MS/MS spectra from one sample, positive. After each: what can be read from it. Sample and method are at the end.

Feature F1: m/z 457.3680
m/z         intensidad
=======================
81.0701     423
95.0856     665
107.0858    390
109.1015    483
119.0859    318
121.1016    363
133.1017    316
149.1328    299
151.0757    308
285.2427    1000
Ion formula C30H49O3+; adduct and structure open. Class: Prenol lipids. Estimated probability 1.00. RT = 291 s.
Possible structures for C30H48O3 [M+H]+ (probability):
  Katonic acid, CC1(C(=O)O)CCC2(C)CCC3(C)C(=CCC4C5(C)CCC(O)C(C)(C)C5CCC43C)C2C1 6%
  Betulinic Acid, C=C(C)C1CCC2(C(=O)O)CCC3(C)C(CCC4C5(C)CCC(O)C(C)(C)C5CCC43C)C12 3%
  Oleanolic acid, CC1(C)CCC2(C(=O)O)CCC3(C)C(=CCC4C5(C)CCC(O)C(C)(C)C5CCC43C)C2C1 3%
  CC1CCC2(C=O)CCC3(C)C(=CCC4C5(C)CC(O)C(O)C(C)(C)C5CCC43C)C2C1C 3%
  none of these 85%
Annotated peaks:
  285.2427 = C17H33O3+
  151.0757 = C9H11O2+
  149.1328 = C11H17+
  133.1017 = C10H13+
  119.0859 = C9H11+
  109.1015 = C8H13+
  107.0858 = C8H11+
  95.0856 = C7H11+
  81.0701 = C6H9+

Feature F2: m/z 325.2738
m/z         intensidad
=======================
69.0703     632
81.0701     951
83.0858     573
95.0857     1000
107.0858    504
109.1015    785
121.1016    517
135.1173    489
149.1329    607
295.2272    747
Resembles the [M+H-H2O]+ spectrum of FA 18:1;O2 (m/z 297.2424); the precursor differs by +C2H4. That gives C20H37O3+. Likely change: C2H4 more (chain two carbons longer, or two methyls). The formula is firmer than the structure. RT = 292 s.
Annotated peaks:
  149.1329 = C11H17+
  135.1173 = C10H15+
  109.1015 = C8H13+
  107.0858 = C8H11+
  95.0857 = C7H11+
  83.0858 = C6H11+
  81.0701 = C6H9+
  69.0703 = C5H9+

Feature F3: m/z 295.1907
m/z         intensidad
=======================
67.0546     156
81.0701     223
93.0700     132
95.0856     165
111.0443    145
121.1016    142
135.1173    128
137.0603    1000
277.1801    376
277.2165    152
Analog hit: FA 18:2;O3 | [M+H-2H2O]+ | delta +1.9793 | +O -CH2. Ion formula C17H27O4+. The formula is firmer than the structure. RT = 299 s.
Annotated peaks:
  277.1801 = C17H25O3+ loss of H2O
  137.0603 = C8H9O2+
  135.1173 = C10H15+
  111.0443 = C6H7O2+
  95.0856 = C7H11+
  93.0700 = C7H9+
  81.0701 = C6H9+
  67.0546 = C5H7+

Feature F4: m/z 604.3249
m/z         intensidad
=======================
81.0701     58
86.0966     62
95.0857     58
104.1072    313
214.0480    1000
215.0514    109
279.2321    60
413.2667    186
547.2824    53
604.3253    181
Ion C34H47NNaO7+, likely [M+Na]+ of C34H47NO7; structure open. Class: Steroids and steroid derivatives. Another ion of the same compound would help confirm this. Estimated probability 0.91. RT = 301 s.
Annotated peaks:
  604.3253 = precursor
  413.2667 = C24H38NaO4+
  279.2321 = C18H31O2+
  214.0480 = C10H9NNaO3+
  104.1072 = C5H14NO+
  95.0857 = C7H11+
  86.0966 = C5H12N+
  81.0701 = C6H9+

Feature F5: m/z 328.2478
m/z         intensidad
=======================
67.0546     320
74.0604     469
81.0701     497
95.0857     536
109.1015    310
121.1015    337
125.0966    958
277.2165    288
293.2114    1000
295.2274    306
Ion formula C18H34NO4+; adduct and structure open. Class: Fatty Acyls. Estimated probability 1.00. RT = 303 s.
Annotated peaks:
  293.2114 = C18H29O3+ loss of H2O + NH3
  125.0966 = C8H13O+
  109.1015 = C8H13+
  95.0857 = C7H11+
  81.0701 = C6H9+
  67.0546 = C5H7+

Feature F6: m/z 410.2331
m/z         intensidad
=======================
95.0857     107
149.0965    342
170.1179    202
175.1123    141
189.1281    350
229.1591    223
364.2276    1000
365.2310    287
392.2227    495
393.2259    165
Ion C25H32NO4+, likely [M+H]+ of C25H31NO4; structure open. Estimated probability 0.73. RT = 306 s.
Annotated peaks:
  392.2227 = C25H30NO3+ loss of H2O
  364.2276 = C24H30NO2+ loss of CH2O2
  229.1591 = C16H21O+
  189.1281 = C13H17O+
  175.1123 = C12H15O+
  170.1179 = C9H16NO2+
  149.0965 = C10H13O+
  95.0857 = C7H11+

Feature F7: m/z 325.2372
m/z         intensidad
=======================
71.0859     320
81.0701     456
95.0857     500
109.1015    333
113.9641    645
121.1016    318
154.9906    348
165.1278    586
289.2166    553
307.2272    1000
Ion formula C19H33O4+; adduct and structure open. Estimated probability 1.00. RT = 306 s.
Annotated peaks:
  307.2272 = C19H31O3+ loss of H2O
  289.2166 = C19H29O2+ loss of 2 H2O
  165.1278 = C11H17O+
  109.1015 = C8H13+
  95.0857 = C7H11+
  81.0701 = C6H9+
  71.0859 = C5H11+

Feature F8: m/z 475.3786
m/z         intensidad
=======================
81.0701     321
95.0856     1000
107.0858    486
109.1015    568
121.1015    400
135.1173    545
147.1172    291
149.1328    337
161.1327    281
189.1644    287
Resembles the [M+H]+ spectrum of Soyaspongenol C (CC1(C)C=CC2(C)CCC3(C)C(=CCC4C5(C)CCC(O)C(C)(CO)C5CCC43C)C2C1, m/z 441.3727); the precursor differs by +H2O2. Ion C30H51O4+, neutral C30H50O4. Likely change: two hydroxyls across a double bond. The scaffold is a hypothesis. RT = 308 s.
Annotated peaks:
  189.1644 = C14H21+
  161.1327 = C12H17+
  149.1328 = C11H17+
  147.1172 = C11H15+
  135.1173 = C10H15+
  109.1015 = C8H13+
  107.0858 = C8H11+
  95.0856 = C7H11+
  81.0701 = C6H9+

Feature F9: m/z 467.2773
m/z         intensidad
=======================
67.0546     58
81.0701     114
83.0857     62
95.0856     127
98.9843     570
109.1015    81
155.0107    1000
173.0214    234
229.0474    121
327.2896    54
Ion C22H44O8P+, likely [M+H]+ of C22H43O8P; structure open. Class: Glycerophospholipids. Estimated probability 0.92. RT = 309 s.
Annotated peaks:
  327.2896 = C20H39O3+
  229.0474 = C6H14O7P+
  173.0214 = C3H10O6P+
  155.0107 = C3H8O5P+
  109.1015 = C8H13+
  98.9843 = H4O4P+
  95.0856 = C7H11+
  83.0857 = C6H11+
  81.0701 = C6H9+
  67.0546 = C5H7+

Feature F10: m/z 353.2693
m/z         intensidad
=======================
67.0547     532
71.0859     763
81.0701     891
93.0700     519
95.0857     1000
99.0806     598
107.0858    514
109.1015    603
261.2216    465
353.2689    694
Ion formula C21H37O4+; adduct and structure open. Class: Fatty Acyls. Estimated probability 1.00. RT = 312 s.
Annotated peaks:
  353.2689 = precursor
  261.2216 = C18H29O+ loss of C3H8O3
  109.1015 = C8H13+
  107.0858 = C8H11+
  99.0806 = C6H11O+
  95.0857 = C7H11+
  93.0700 = C7H9+
  81.0701 = C6H9+
  71.0859 = C5H11+
  67.0547 = C5H7+

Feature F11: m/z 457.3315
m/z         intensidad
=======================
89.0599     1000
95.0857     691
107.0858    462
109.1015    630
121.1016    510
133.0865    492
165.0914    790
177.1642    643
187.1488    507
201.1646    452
Ion C29H45O4+, likely [M+H]+ of C29H44O4; structure open. Estimated probability 0.92. RT = 315 s.
Possible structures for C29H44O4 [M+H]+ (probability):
  30-Norhederagenin, C=C1CCC2(C(=O)O)CCC3(C)C(=CCC4C5(C)CCC(O)C(C)(CO)C5CCC43C)C2C1 9%
  CC1=C2C3=CCC4C5(C)CC(O)C(O)C(C)C5CCC4(C)C3(C)CCC2(C(=O)O)CCC1C 5%
  none of these 86%
Annotated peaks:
  201.1646 = C15H21+
  187.1488 = C14H19+
  177.1642 = C13H21+
  165.0914 = C10H13O2+
  109.1015 = C8H13+
  107.0858 = C8H11+
  95.0857 = C7H11+

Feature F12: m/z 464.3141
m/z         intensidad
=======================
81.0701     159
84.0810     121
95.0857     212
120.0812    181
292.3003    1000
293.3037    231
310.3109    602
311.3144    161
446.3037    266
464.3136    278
Tentative: LPE O-18:2 (C23H46NO6P, [M+H]+). The chain is known only by its carbons and double bonds. Class: ether lysophosphatidylethanolamine. RT = 315 s.
Annotated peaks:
  464.3136 = precursor
  310.3109 = C20H40NO+
  292.3003 = C20H38N+
  95.0857 = C7H11+
  84.0810 = C5H10N+
  81.0701 = C6H9+

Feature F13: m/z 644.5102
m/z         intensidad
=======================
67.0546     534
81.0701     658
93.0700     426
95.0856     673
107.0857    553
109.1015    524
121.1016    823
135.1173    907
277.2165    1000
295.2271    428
Ion C36H70NO8+, likely [M+NH4]+ of C36H66O8; structure open. Class: Fatty Acyls. Estimated probability 0.94. RT = 318 s.
Annotated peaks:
  295.2271 = C18H31O3+
  277.2165 = C18H29O2+
  135.1173 = C10H15+
  109.1015 = C8H13+
  107.0857 = C8H11+
  95.0856 = C7H11+
  93.0700 = C7H9+
  81.0701 = C6H9+
  67.0546 = C5H7+

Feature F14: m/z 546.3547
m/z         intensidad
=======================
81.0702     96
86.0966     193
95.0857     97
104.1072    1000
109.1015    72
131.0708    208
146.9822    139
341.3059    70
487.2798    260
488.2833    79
Level 3: C26H54NO7P | [M+Na]+ | LPC 18:0 or isomer. Branching and the place of the chain on the backbone are not determined. Class: lysophosphatidylcholine. RT = 325 s.
Annotated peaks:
  487.2798 = C23H45NaO7P+ loss of C3H9N
  341.3059 = C21H41O3+
  146.9822 = C2H5NaO4P+
  109.1015 = C8H13+
  104.1072 = C5H14NO+
  95.0857 = C7H11+
  86.0966 = C5H12N+
  81.0702 = C6H9+

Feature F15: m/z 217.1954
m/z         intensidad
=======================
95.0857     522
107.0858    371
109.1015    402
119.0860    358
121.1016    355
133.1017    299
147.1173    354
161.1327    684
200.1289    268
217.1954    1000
Ion formula C16H25+; adduct and structure open. Estimated probability 1.00. RT = 330 s.
Annotated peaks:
  217.1954 = precursor
  161.1327 = C12H17+ loss of C4H8
  147.1173 = C11H15+ loss of C5H10
  133.1017 = C10H13+ loss of C6H12
  119.0860 = C9H11+ loss of C7H14
  109.1015 = C8H13+
  107.0858 = C8H11+
  95.0857 = C7H11+

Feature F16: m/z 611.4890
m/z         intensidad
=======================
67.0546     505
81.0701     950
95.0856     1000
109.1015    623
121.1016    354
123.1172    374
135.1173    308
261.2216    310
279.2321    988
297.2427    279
Ion formula probably C36H67O7+. Estimated probability 0.77. RT = 333 s.
Possible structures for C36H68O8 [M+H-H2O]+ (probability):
  CCCCCC=CCC(O)C(O)CCCCCCCC(=O)OC(CCCCCCCC(=O)O)C(O)CCCCCCCCO (in silico) 7%
  CCCCCC=CCC(O)C(O)CCCCCCCC(=O)OC(CCCCCCCC(=O)O)C(O)CC(O)CCCCCC (in silico) 6%
  none of these 87%
Annotated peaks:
  297.2427 = C18H33O3+
  279.2321 = C18H31O2+
  261.2216 = C18H29O+
  135.1173 = C10H15+
  123.1172 = C9H15+
  109.1015 = C8H13+
  95.0856 = C7H11+
  81.0701 = C6H9+
  67.0546 = C5H7+

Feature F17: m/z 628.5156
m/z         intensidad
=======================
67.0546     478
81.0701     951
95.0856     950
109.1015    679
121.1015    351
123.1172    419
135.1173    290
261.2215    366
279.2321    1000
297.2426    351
Ion C36H70NO7+, likely [M+NH4]+ of C36H66O7; structure open. Estimated probability 0.94. RT = 333 s.
Annotated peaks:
  297.2426 = C18H33O3+
  279.2321 = C18H31O2+
  261.2215 = C18H29O+
  135.1173 = C10H15+
  123.1172 = C9H15+
  109.1015 = C8H13+
  95.0856 = C7H11+
  81.0701 = C6H9+
  67.0546 = C5H7+

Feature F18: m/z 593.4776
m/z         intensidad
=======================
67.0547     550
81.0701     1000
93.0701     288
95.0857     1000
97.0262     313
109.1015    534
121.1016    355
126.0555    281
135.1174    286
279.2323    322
Ion formula C36H65O6+; adduct and structure open. Class: Fatty Acyls. Estimated probability 0.99. RT = 334 s.
Annotated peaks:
  279.2323 = C18H31O2+
  135.1174 = C10H15+
  109.1015 = C8H13+
  95.0857 = C7H11+
  93.0701 = C7H9+
  81.0701 = C6H9+
  67.0547 = C5H7+

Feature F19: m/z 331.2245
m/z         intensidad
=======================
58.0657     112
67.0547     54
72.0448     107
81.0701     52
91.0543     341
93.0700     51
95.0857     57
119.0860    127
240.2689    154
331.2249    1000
Ion formula C19H32NaO3+; adduct and structure open. Another ion of the same compound would help confirm this. Estimated probability 0.92. RT = 334 s.
Annotated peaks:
  331.2249 = precursor
  119.0860 = C9H11+
  95.0857 = C7H11+
  93.0700 = C7H9+
  91.0543 = C7H7+
  81.0701 = C6H9+
  67.0547 = C5H7+

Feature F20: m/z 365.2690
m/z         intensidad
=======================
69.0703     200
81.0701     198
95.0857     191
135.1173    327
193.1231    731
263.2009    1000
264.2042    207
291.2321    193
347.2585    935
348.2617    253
Ion formula C22H37O4+; adduct and structure open. Estimated probability 0.97. RT = 336 s.
Annotated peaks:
  347.2585 = C22H35O3+ loss of H2O
  291.2321 = C19H31O2+ loss of C3H6O2
  263.2009 = C17H27O2+
  193.1231 = C12H17O2+
  135.1173 = C10H15+
  95.0857 = C7H11+
  81.0701 = C6H9+
  69.0703 = C5H9+

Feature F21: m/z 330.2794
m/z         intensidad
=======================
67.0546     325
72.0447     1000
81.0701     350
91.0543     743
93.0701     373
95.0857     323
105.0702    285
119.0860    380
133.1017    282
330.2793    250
Ion formula C22H36NO+; adduct and structure open. Estimated probability 0.99. RT = 336 s.
Annotated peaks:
  330.2793 = precursor
  133.1017 = C10H13+
  119.0860 = C9H11+
  105.0702 = C8H9+
  95.0857 = C7H11+
  93.0701 = C7H9+
  91.0543 = C7H7+
  81.0701 = C6H9+
  72.0447 = C3H6NO+
  67.0546 = C5H7+

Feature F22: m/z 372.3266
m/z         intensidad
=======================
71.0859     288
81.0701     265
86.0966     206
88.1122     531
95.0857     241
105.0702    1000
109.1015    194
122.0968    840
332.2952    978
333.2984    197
Ion C25H42NO+, likely [M+H]+ of C25H41NO; structure open. Estimated probability 0.78. RT = 343 s.
Annotated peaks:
  332.2952 = C22H38NO+ loss of C3H4
  122.0968 = C8H12N+
  109.1015 = C8H13+
  105.0702 = C8H9+
  95.0857 = C7H11+
  88.1122 = C5H14N+
  86.0966 = C5H12N+
  81.0701 = C6H9+
  71.0859 = C5H11+

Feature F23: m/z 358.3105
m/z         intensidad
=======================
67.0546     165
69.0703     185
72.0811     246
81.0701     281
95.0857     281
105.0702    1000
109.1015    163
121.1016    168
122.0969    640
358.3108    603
Ion C24H40NO+, likely [M+H]+ of C24H39NO; structure open. Estimated probability 0.83. RT = 345 s.
Annotated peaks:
  358.3108 = precursor
  122.0969 = C8H12N+
  109.1015 = C8H13+
  105.0702 = C8H9+
  95.0857 = C7H11+
  81.0701 = C6H9+
  72.0811 = C4H10N+
  69.0703 = C5H9+
  67.0546 = C5H7+

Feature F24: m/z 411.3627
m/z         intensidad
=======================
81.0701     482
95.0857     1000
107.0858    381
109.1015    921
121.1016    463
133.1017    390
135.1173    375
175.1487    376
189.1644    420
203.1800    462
Ion formula C29H47O+; adduct and structure open. Estimated probability 0.99. RT = 347 s.
Annotated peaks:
  203.1800 = C15H23+
  189.1644 = C14H21+
  175.1487 = C13H19+
  135.1173 = C10H15+
  133.1017 = C10H13+
  109.1015 = C8H13+
  107.0858 = C8H11+
  95.0857 = C7H11+
  81.0701 = C6H9+

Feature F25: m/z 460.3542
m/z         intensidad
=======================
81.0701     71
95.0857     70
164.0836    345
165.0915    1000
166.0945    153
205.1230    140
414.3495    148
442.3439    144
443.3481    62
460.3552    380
C27H46N3O3+ fits the precursor and fragments; [M+H]+ of C27H45N3O3. Structure not assigned. RT = 349 s.
Annotated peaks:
  460.3552 = precursor
  442.3439 = C27H44N3O2+ loss of H2O
  414.3495 = C26H44N3O+ loss of CH2O2
  205.1230 = C13H17O2+
  165.0915 = C10H13O2+
  164.0836 = C10H12O2+•
  95.0857 = C7H11+
  81.0701 = C6H9+

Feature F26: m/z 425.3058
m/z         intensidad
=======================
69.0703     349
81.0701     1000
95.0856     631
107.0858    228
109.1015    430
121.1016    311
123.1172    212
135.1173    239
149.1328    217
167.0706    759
Ion formula C28H41O3+; adduct and structure open. Class: Prenol lipids. Estimated probability 1.00. RT = 352 s.
Annotated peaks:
  167.0706 = C9H11O3+
  149.1328 = C11H17+
  135.1173 = C10H15+
  123.1172 = C9H15+
  109.1015 = C8H13+
  107.0858 = C8H11+
  95.0856 = C7H11+
  81.0701 = C6H9+
  69.0703 = C5H9+

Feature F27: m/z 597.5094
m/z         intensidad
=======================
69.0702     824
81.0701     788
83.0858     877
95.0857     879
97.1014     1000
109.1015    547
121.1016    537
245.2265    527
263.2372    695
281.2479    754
Ion formula C36H69O6+; adduct and structure open. Estimated probability 0.99. RT = 353 s.
Annotated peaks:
  281.2479 = C18H33O2+
  263.2372 = C18H31O+
  245.2265 = C18H29+
  109.1015 = C8H13+
  97.1014 = C7H13+
  95.0857 = C7H11+
  83.0858 = C6H11+
  81.0701 = C6H9+
  69.0702 = C5H9+

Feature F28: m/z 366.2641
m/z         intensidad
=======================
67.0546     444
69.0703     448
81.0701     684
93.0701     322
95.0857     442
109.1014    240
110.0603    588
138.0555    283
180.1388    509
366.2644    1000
Ion formula C21H36NO4+; adduct and structure open. Estimated probability 1.00. RT = 355 s.
Annotated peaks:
  366.2644 = precursor
  180.1388 = C11H18NO+
  138.0555 = C7H8NO2+
  110.0603 = C6H8NO+
  109.1014 = C8H13+
  95.0857 = C7H11+
  93.0701 = C7H9+
  81.0701 = C6H9+
  69.0703 = C5H9+
  67.0546 = C5H7+

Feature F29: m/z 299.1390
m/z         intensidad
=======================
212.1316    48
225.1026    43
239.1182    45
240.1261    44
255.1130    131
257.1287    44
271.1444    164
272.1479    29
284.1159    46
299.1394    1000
Ion formula probably C17H19N2O3+. Estimated probability 0.52. RT = 358 s.
Annotated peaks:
  299.1394 = precursor
  284.1159 = C16H16N2O3+•
  271.1444 = C16H19N2O2+ loss of CO
  257.1287 = C15H17N2O2+ loss of C2H2O
  255.1130 = C15H15N2O2+ loss of C2H4O
  240.1261 = C15H16N2O+•
  239.1182 = C15H15N2O+ loss of C2H4O2
  225.1026 = C14H13N2O+ loss of C3H6O2
  212.1316 = C14H16N2+•

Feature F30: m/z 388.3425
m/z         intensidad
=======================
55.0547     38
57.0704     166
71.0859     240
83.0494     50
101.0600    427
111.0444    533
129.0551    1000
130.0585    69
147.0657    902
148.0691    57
Ion formula C22H46NO4+; adduct and structure open. Class: Fatty Acyls. Estimated probability 1.00. RT = 358 s.
Annotated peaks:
  147.0657 = C6H11O4+
  129.0551 = C6H9O3+
  111.0444 = C6H7O2+
  101.0600 = C5H9O2+
  83.0494 = C5H7O+
  71.0859 = C5H11+
  57.0704 = C4H9+

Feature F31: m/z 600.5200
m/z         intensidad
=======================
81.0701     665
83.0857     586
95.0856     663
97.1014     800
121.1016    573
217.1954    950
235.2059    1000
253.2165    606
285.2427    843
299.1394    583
Ion C35H70NO6+, likely [M+NH4]+ of C35H66O6; structure open. Estimated probability 0.84. RT = 359 s.
Annotated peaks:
  285.2427 = C17H33O3+
  253.2165 = C16H29O2+
  235.2059 = C16H27O+
  217.1954 = C16H25+
  97.1014 = C7H13+
  95.0856 = C7H11+
  83.0857 = C6H11+
  81.0701 = C6H9+

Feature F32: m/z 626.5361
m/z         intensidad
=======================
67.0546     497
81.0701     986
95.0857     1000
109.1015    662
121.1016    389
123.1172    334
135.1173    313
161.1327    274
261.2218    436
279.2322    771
Ion C37H72NO6+, likely [M+NH4]+ of C37H68O6; structure open. Estimated probability 0.97. RT = 365 s.
Possible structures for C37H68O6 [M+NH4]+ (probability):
  CCCCCCC(O)CC=CCCCCCCCC(=O)OCOC(=O)CCCCCCCC=CCC(O)CCCCCC 9%
  CCCCCC=CCC(O)CCCCCCCCC(=O)OCOC(=O)CCCCCCCCC(O)CC=CCCCCC 5%
  none of these 86%
Annotated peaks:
  279.2322 = C18H31O2+
  261.2218 = C18H29O+
  161.1327 = C12H17+
  135.1173 = C10H15+
  123.1172 = C9H15+
  109.1015 = C8H13+
  95.0857 = C7H11+
  81.0701 = C6H9+
  67.0546 = C5H7+

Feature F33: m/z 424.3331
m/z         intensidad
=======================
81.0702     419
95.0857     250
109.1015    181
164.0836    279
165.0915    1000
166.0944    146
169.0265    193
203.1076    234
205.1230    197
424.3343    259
Formula only (level 4): ion C29H44O2+; adduct uncertain. RT = 368 s.
Annotated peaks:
  424.3343 = precursor
  205.1230 = C13H17O2+
  203.1076 = C13H15O2+
  165.0915 = C10H13O2+
  164.0836 = C10H12O2+•
  109.1015 = C8H13+
  95.0857 = C7H11+
  81.0702 = C6H9+

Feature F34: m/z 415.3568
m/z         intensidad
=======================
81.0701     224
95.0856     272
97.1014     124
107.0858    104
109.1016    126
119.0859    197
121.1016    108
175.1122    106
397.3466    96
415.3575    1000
Ion formula C28H47O2+; adduct and structure open. Class: Steroids and steroid derivatives. Estimated probability 1.00. RT = 369 s.
Annotated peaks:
  415.3575 = precursor
  397.3466 = C28H45O+ loss of H2O
  175.1122 = C12H15O+
  119.0859 = C9H11+
  109.1016 = C8H13+
  107.0858 = C8H11+
  97.1014 = C7H13+
  95.0856 = C7H11+
  81.0701 = C6H9+

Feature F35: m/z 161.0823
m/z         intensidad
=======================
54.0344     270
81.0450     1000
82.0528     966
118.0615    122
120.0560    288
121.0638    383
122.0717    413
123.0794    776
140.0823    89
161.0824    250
Ion formula C8H9N4+; adduct and structure open. Estimated probability 0.94. RT = 372 s.
Annotated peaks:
  161.0824 = precursor
  122.0717 = C6H8N3+ loss of C2HN
  121.0638 = C6H7N3+•
  120.0560 = C6H6N3+ loss of C2H3N
  81.0450 = C4H5N2+ loss of C4H4N2
  54.0344 = C3H4N+

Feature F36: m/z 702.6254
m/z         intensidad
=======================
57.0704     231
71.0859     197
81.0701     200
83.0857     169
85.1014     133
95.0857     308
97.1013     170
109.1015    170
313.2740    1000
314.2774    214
Ion formula probably C41H84NO7+. Estimated probability 0.72. RT = 375 s.
Annotated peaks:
  313.2740 = C19H37O3+
  109.1015 = C8H13+
  97.1013 = C7H13+
  95.0857 = C7H11+
  85.1014 = C6H13+
  83.0857 = C6H11+
  81.0701 = C6H9+
  71.0859 = C5H11+
  57.0704 = C4H9+

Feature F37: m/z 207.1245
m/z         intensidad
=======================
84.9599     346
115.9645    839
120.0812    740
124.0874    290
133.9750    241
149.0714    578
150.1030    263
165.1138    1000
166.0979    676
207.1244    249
Ion formula C10H15N4O+; adduct and structure open. Another ion of the same compound would help confirm this. Estimated probability 0.93. RT = 382 s.
Annotated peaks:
  207.1244 = precursor
  166.0979 = C8H12N3O+ loss of C2H3N
  165.1138 = C8H13N4+ loss of C2H2O
  150.1030 = C8H12N3+ loss of C2H3NO
  149.0714 = C8H9N2O+ loss of C2H6N2
  124.0874 = C6H10N3+ loss of C4H5NO
  120.0812 = C8H10N+ loss of C2H5N3O

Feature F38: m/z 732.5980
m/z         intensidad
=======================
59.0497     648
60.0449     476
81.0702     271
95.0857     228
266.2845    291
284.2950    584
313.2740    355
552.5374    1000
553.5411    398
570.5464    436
Lipid HexCer 35:0;O3 (C41H81NO9, [M+H]+); chains and positions are not fixed. Estimated probability 0.94. RT = 402 s.
Annotated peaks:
  570.5464 = C35H72NO4+
  552.5374 = C35H70NO3+
  313.2740 = C19H37O3+
  284.2950 = C18H38NO+
  266.2845 = C18H36N+
  95.0857 = C7H11+
  81.0702 = C6H9+
  60.0449 = C2H6NO+
  59.0497 = C3H7O+

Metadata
Source: Mus musculus
MS platform: Q-Exactive
Material: feces
Genotype: Apoe knockout
Data set: ApoEKO IHC mousegut
